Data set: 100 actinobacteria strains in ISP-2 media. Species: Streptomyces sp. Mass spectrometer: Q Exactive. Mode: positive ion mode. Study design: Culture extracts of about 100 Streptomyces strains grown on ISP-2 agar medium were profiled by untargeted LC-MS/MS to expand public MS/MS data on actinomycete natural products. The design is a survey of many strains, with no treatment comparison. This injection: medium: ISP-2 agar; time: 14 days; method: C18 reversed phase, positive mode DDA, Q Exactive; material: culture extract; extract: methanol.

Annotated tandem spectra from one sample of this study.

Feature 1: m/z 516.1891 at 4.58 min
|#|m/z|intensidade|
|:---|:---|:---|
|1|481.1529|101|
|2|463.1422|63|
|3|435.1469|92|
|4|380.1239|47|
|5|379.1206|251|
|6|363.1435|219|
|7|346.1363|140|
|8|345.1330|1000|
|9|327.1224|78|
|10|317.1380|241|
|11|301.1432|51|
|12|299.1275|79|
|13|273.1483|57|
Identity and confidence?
The ion is C23H34NO10S+. This ion alone may not settle the call. Confidence 0.95.
Peak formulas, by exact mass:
  481.1529 C23H29O9S+ (H2O + NH3 lost)
  463.1422 C23H27O8S+ (2 H2O + NH3 lost)
  435.1469 C22H27O7S+ (CH7NO3 lost)
  379.1206 C19H23O6S+
  301.1432 C18H21O4+
  299.1275 C18H19O4+
  273.1483 C17H21O3+

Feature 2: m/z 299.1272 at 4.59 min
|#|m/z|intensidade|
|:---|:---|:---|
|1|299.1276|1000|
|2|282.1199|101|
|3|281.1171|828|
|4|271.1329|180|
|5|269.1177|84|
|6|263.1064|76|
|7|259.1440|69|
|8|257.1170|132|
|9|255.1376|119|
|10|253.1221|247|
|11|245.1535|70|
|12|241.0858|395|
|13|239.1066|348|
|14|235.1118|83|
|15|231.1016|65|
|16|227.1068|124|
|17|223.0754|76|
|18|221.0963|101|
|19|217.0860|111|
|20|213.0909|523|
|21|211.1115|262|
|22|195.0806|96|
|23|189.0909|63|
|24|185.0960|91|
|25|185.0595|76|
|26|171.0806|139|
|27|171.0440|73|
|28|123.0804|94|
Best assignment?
The ion is C18H19O4+. Confidence 0.99.
Peak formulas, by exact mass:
  299.1276 precursor
  281.1171 C18H17O3+ (H2O lost)
  271.1329 C17H19O3+ (CO lost)
  269.1177 C17H17O3+ (CH2O lost)
  263.1064 C18H15O2+ (2 H2O lost)
  257.1170 C16H17O3+ (C2H2O lost)
  255.1376 C17H19O2+ (CO2 lost)
  253.1221 C17H17O2+ (CH2O2 lost)
  241.0858 C15H13O3+ (C3H6O lost)
  239.1066 C16H15O2+ (C2H4O2 lost)
  235.1118 C17H15O+ (CH2O2 + H2O lost)
  231.1016 C14H15O3+ (C4H4O lost)
  227.1068 C15H15O2+ (C3H4O2 lost)
  223.0754 C15H11O2+ (C3H8O2 lost)
  221.0963 C16H13O+ (C2H6O3 lost)
  217.0860 C13H13O3+ (C5H6O lost)
  213.0909 C14H13O2+ (C4H6O2 lost)
  211.1115 C15H15O+ (C3H4O3 lost)
  195.0806 C14H11O+
  189.0909 C12H13O2+
  185.0960 C13H13O+
  185.0595 C12H9O2+
  171.0806 C12H11O+
  171.0440 C11H7O2+
  123.0804 C8H11O+

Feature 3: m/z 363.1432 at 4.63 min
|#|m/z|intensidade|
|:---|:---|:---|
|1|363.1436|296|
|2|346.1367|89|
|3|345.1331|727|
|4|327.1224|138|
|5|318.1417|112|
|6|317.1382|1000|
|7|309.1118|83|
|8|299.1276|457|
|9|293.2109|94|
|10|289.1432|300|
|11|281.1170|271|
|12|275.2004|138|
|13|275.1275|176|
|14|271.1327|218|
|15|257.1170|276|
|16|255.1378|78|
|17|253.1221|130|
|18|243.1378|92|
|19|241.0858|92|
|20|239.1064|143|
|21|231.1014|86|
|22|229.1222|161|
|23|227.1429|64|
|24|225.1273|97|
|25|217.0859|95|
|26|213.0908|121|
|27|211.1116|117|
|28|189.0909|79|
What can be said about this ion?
The ion is C19H23O7+. Confidence 1.00.
Peak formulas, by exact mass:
  327.1224 C19H19O5+ (2 H2O lost)
  309.1118 C19H17O4+ (3 H2O lost)
  299.1276 C18H19O4+ (CH2O2 + H2O lost)
  289.1432 C17H21O4+ (C2H2O3 lost)
  281.1170 C18H17O3+ (CH6O4 lost)
  275.1275 C16H19O4+ (C3H4O3 lost)
  271.1327 C17H19O3+ (C2H4O4 lost)
  257.1170 C16H17O3+
  255.1378 C17H19O2+
  253.1221 C17H17O2+
  243.1378 C16H19O2+
  241.0858 C15H13O3+
  239.1064 C16H15O2+
  231.1014 C14H15O3+
  229.1222 C15H17O2+
  227.1429 C16H19O+
  225.1273 C16H17O+
  217.0859 C13H13O3+
  213.0908 C14H13O2+
  211.1116 C15H15O+
  189.0909 C12H13O2+

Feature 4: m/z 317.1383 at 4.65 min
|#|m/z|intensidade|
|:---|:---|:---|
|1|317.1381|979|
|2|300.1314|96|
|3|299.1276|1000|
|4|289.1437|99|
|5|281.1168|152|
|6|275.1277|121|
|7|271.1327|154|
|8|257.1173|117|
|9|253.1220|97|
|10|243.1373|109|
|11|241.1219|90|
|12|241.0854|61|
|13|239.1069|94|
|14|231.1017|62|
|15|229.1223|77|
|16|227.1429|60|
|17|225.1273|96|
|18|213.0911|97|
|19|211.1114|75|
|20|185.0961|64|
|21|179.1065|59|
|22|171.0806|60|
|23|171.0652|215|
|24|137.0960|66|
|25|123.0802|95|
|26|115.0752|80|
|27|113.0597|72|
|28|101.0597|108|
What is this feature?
The ion is C18H21O5+. Confidence 1.00.
Peak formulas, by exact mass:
  299.1276 C18H19O4+ (H2O lost)
  289.1437 C17H21O4+ (CO lost)
  281.1168 C18H17O3+ (2 H2O lost)
  275.1277 C16H19O4+ (C2H2O lost)
  271.1327 C17H19O3+ (CH2O2 lost)
  257.1173 C16H17O3+ (C2H4O2 lost)
  253.1220 C17H17O2+ (CH2O2 + H2O lost)
  243.1373 C16H19O2+ (C2H2O3 lost)
  241.1219 C16H17O2+ (C2H4O3 lost)
  241.0854 C15H13O3+ (C3H8O2 lost)
  239.1069 C16H15O2+ (C2H6O3 lost)
  231.1017 C14H15O3+ (C4H6O2 lost)
  229.1223 C15H17O2+ (C3H4O3 lost)
  227.1429 C16H19O+ (C2H2O4 lost)
  225.1273 C16H17O+ (C2H4O4 lost)
  213.0911 C14H13O2+
  211.1114 C15H15O+
  185.0961 C13H13O+
  179.1065 C11H15O2+
  171.0806 C12H11O+
  171.0652 C8H11O4+
  137.0960 C9H13O+
  123.0802 C8H11O+
  115.0752 C6H11O2+
  113.0597 C6H9O2+
  101.0597 C5H9O2+

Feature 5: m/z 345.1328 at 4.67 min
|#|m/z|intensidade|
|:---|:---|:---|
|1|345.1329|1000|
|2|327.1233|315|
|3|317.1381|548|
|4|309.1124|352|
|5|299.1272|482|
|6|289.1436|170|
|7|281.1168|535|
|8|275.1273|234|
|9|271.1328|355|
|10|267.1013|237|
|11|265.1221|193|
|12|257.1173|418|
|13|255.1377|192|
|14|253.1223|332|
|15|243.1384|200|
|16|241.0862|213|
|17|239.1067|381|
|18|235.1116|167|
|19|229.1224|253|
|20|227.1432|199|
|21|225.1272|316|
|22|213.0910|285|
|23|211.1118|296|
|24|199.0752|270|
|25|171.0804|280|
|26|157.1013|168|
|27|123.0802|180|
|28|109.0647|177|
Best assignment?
The ion is C19H21O6+. Confidence 1.00.
Peak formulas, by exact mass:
  327.1233 C19H19O5+ (H2O lost)
  309.1124 C19H17O4+ (2 H2O lost)
  299.1272 C18H19O4+ (CH2O2 lost)
  289.1436 C17H21O4+ (C2O2 lost)
  281.1168 C18H17O3+ (CH2O2 + H2O lost)
  275.1273 C16H19O4+ (C3H2O2 lost)
  271.1328 C17H19O3+ (C2H2O3 lost)
  267.1013 C17H15O3+ (C2H6O3 lost)
  265.1221 C18H17O2+ (CH4O4 lost)
  257.1173 C16H17O3+ (C3H4O3 lost)
  255.1377 C17H19O2+ (C2H2O4 lost)
  253.1223 C17H17O2+ (C2H4O4 lost)
  243.1384 C16H19O2+
  241.0862 C15H13O3+
  239.1067 C16H15O2+
  235.1116 C17H15O+
  229.1224 C15H17O2+
  227.1432 C16H19O+
  225.1272 C16H17O+
  213.0910 C14H13O2+
  211.1118 C15H15O+
  199.0752 C13H11O2+
  171.0804 C12H11O+
  157.1013 C12H13+
  123.0802 C8H11O+
  109.0647 C7H9O+
